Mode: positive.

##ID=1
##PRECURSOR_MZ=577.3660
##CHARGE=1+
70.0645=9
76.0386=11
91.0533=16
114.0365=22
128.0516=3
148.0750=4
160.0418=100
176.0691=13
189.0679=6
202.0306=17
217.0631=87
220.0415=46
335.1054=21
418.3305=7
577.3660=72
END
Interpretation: Ion C32H53N2O5S+, likely [M+H]+ of C32H52N2O5S; structure open. Estimated probability 0.93. Elutes at 17.3 min.
Structure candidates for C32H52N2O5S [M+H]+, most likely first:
  CCCCCCCCCCCCCCCCOC(=O)C(NC(=O)Cc1ccccc1)C1NC(C(=O)O)C(C)(C)S1 (in silico) 0.22
  other 0.78
Annotated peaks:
  70.0645: C4H8N+
  76.0386: C2H6NO2+
  91.0533: C7H7+
  114.0365: C5H8NS+
  148.0750: C9H10NO+
  160.0418: C6H10NO2S+
  176.0691: C10H10NO2+
  202.0306: C11H8NOS+
  220.0415: C11H10NO2S+
  335.1054: C16H19N2O4S+
  577.3660: precursor

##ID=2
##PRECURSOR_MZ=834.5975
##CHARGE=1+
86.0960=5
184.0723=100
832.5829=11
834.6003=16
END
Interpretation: Ion C48H85NO8P+, likely [M+H]+ of C48H84NO8P; structure open. Class: Glycerophospholipids. Estimated probability 0.95. Elutes at 18.2 min.
Annotated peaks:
  86.0960: C5H12N+
  184.0723: C5H15NO4P+
  834.6003: precursor

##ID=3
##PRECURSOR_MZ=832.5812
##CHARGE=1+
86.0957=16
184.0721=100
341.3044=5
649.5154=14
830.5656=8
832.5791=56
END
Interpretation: Lipid: PC 40:7 (C48H82NO8P, [M+H]+). Elutes at 19.5 min.
Annotated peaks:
  86.0957: C5H12N+
  184.0721: C5H15NO4P+
  341.3044: C21H41O3+
  832.5791: precursor

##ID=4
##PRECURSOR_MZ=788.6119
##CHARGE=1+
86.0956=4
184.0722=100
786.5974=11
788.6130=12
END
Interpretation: Ion C44H87NO8P+, likely [M+H]+ of C44H86NO8P; structure open. Class: Glycerophospholipids. Estimated probability 0.94. Elutes at 21.7 min.
Annotated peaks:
  86.0956: C5H12N+
  184.0722: C5H15NO4P+
  788.6130: precursor

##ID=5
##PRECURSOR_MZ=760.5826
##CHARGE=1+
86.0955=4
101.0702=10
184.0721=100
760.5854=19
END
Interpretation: Ion C42H83NO8P+, likely [M+H]+ of C42H82NO8P; structure open. Class: Glycerophospholipids. Estimated probability 0.94. Elutes at 22.3 min.
Annotated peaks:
  86.0955: C5H12N+
  184.0721: C5H15NO4P+
  760.5854: precursor

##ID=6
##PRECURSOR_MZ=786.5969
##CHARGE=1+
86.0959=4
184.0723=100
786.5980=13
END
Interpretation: Composition C44H85NO8P+; not identified further. Class: Glycerophospholipids. Estimated probability 1.00. Elutes at 22.7 min.
Annotated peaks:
  184.0723: C5H15NO4P+
  786.5980: precursor

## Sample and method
Organism or sample type: Mus musculus
Acquired on: impact II
Preparation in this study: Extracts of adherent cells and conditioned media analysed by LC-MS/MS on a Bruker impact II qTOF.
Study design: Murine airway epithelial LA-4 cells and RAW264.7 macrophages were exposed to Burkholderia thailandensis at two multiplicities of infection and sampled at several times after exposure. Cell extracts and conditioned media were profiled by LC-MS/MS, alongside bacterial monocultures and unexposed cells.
Time: 3 h post exposure
Strain: LA-4
Treatment: exposed to B. thailandensis
Material: conditioned medium
Dataset: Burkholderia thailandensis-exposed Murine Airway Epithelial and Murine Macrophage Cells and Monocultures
